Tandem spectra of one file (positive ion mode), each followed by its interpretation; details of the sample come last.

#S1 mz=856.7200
dominant (above 40% of base peak):
184.0735 [C5H15NO4P+]
intermediate (10-40%):
185.0770; 86.0966 [C5H12N+]
minor (below 10%):
124.9999 [C2H6O4P+]; 856.7184 [C50H99NO7P+ (precursor)]; 95.0856; 81.0701; 186.0780; 121.1012
ID: [M+H]+ of PC O-42:2, C50H98NO7P (rule-based lipid annotation). Retention time: 509 s.

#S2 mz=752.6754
dominant (above 40% of base peak):
95.0856 [C7H11+]; 81.0701 [C6H9+]; 109.1013 [C8H13+]; 481.4253 [C30H57O4+]; 509.4565 [C32H61O4+]; 507.4407 [C32H59O4+]
intermediate (10-40%):
83.0857 [C6H11+]; 123.1169 [C9H15+]; 495.4410 [C31H59O4+]; 97.1012 [C7H13+]; 493.4253 [C31H57O4+]; 85.1014 [C6H13+]; 121.1013 [C9H13+]; 521.4564 [C33H61O4+]; 508.4452; 135.1167 [C10H15+]; 479.4106 [C30H55O4+]; 535.4729 [C34H63O4+]; 482.4289; 537.4875 [C34H65O4+]; 523.4713 [C33H63O4+]; 111.1168 [C8H15+]; 453.3937 [C28H53O4+]; 494.4287; 510.4586; 93.0699 [C7H9+]; 111.0805 [C7H11O+]; 447.3466
ID: triacylglycerol; TG 43:1; C46H86O6; [M+NH4]+. Retention time: 534 s.

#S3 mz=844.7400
dominant (above 40% of base peak):
81.0701 [C6H9+]; 95.0856 [C7H11+]; 547.4720 [C35H63O4+]; 109.1012 [C8H13+]; 121.1011 [C9H13+]
intermediate (10-40%):
573.4895 [C37H65O4+]; 135.1170 [C10H15+]; 83.0857 [C6H11+]; 548.4741; 93.0699 [C7H9+]; 97.1012 [C7H13+]; 123.1170 [C9H15+]; 599.5018 [C39H67O4+]; 575.5020 [C37H67O4+]; 149.1326 [C11H17+]; 574.4894 [C36H64NO4+]; 111.0805 [C7H11O+]; 107.0867 [C8H11+]; 85.1014 [C6H13+]; 549.4867 [C35H65O4+]; 601.5159 [C39H69O4+]; 79.0552 [C6H7+]; 337.2722 [C21H37O3+]; 545.4562 [C35H61O4+]; 311.2634; 137.1342 [C10H17+]; 85.0771; 447.3571
ID: Ion formula C53H98NO6+; adduct and structure open. Likely class: Glycerolipids. Retention time: 533 s.

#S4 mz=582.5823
dominant (above 40% of base peak):
95.0856 [C7H11+]; 97.1013 [C7H13+]; 81.0701 [C6H9+]; 83.0857 [C6H11+]; 109.1013 [C8H13+]; 309.3142 [C21H41O+]; 582.5861 [C37H76NO3+ (precursor)]; 111.1169 [C8H15+]
intermediate (10-40%):
314.3042 [C19H40NO2+]; 123.1168 [C9H15+]; 85.0650 [C5H9O+]; 323.3313 [C22H43O+]; 85.1014 [C6H13+]; 565.5535 [C37H73O3+ loss of NH3]; 300.2892 [C18H38NO2+]; 312.3254 [C20H42NO+]; 286.2731 [C17H36NO2+]; 296.2950 [C19H38NO+]; 447.3466; 137.1326 [C10H17+]; 125.1326 [C9H17+]; 282.2846; 310.3183; 151.1499; 299.2578 [C18H35O3+]; 566.5621; 121.1014 [C9H13+]; 135.1184 [C10H15+]
ID: Formula only (level 4): C37H75NO3, [M+H]+. Retention time: 530 s.

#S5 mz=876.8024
dominant (above 40% of base peak):
577.5200 [C37H69O4+]; 603.5353 [C39H71O4+]; 578.5231; 95.0856 [C7H11+]
intermediate (10-40%):
81.0701 [C6H9+]; 604.5390; 83.0857 [C6H11+]; 109.1013 [C8H13+]; 184.0734; 97.1013 [C7H13+]; 121.1026 [C9H13+]; 135.1186 [C10H15+]; 579.5295 [C37H71O4+]; 93.0699 [C7H9+]; 85.1014 [C6H13+]; 575.5038 [C37H67O4+]
minor (below 10%):
123.1170 [C9H15+]; 265.2525 [C18H33O+]; 605.5374; 107.0856 [C8H11+]; 149.1330 [C11H17+]; 111.1170 [C8H15+]; 447.3455 [C28H47O4+]; 79.0551 [C6H7+]; 128.0833; 247.2455; 137.1342; 339.2968
ID: [M+NH4]+ of TG 52:2, C55H102O6 (rule-based lipid annotation). Retention time: 533 s.

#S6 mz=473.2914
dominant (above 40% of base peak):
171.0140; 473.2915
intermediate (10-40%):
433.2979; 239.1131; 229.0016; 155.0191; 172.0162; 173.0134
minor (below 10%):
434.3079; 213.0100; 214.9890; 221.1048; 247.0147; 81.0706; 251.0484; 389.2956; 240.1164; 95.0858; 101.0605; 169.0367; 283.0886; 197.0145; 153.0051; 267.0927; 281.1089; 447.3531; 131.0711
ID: Not annotated. Retention time: 504 s.

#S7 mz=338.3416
dominant (above 40% of base peak):
338.3418 [C22H44NO+ (precursor)]; 97.1013 [C7H13+]; 83.0857 [C6H11+]; 95.0856 [C7H11+]
intermediate (10-40%):
321.3149 [C22H41O+ loss of NH3]; 81.0701 [C6H9+]; 135.1170 [C10H15+]; 303.3041 [C22H39+ loss of H2O + NH3]; 109.1013 [C8H13+]; 111.1168 [C8H15+]; 121.1012 [C9H13+]; 171.1381; 114.0915 [C6H12NO+]; 85.1014 [C6H13+]; 299.0610; 100.0758 [C5H10NO+]; 111.0806 [C7H11O+]; 149.1346; 107.0857 [C8H11+]; 163.1487 [C12H19+ loss of C10H25NO]; 128.1074 [C7H14NO+]; 123.1169 [C9H15+]; 93.0701 [C7H9+]; 125.0964 [C8H13O+]; 97.0649 [C6H9O+]; 86.0602 [C4H8NO+]; 322.3179; 139.1119 [C9H15O+ loss of C13H29N]
ID: Ion formula C22H44NO+; adduct and structure open. Likely class: Fatty Acyls. Retention time: 511 s.

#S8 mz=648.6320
dominant (above 40% of base peak):
264.2683 [C18H34N+]; 236.2373 [C16H30N+]
intermediate (10-40%):
265.2716; 237.2409; 630.6177 [C42H80NO2+ loss of H2O]; 282.2784 [C18H36NO+]; 95.0856 [C7H11+]
minor (below 10%):
81.0700 [C6H9+]; 252.2686 [C17H34N+]; 254.2474 [C16H32NO+]; 224.2372 [C15H30N+]; 250.2566; 109.1013 [C8H13+]; 121.1011 [C9H13+]; 82.0652 [C5H8N+]; 262.2527 [C18H32N+]; 83.0857 [C6H11+]; 93.0700 [C7H9+]; 264.2418; 631.6229; 135.1170 [C10H15+]; 97.1022 [C7H13+]; 236.2157; 85.0769; 123.1182; 612.6194; 107.0870; 264.2304
ID: Cer 42:2;O2, C42H81NO3, [M+H]+; ceramide by its class-specific fragments. Retention time: 532 s.

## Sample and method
Acquired on: Q Exactive
Run type: blank
Project: hair follicles propimycin detection
Accession: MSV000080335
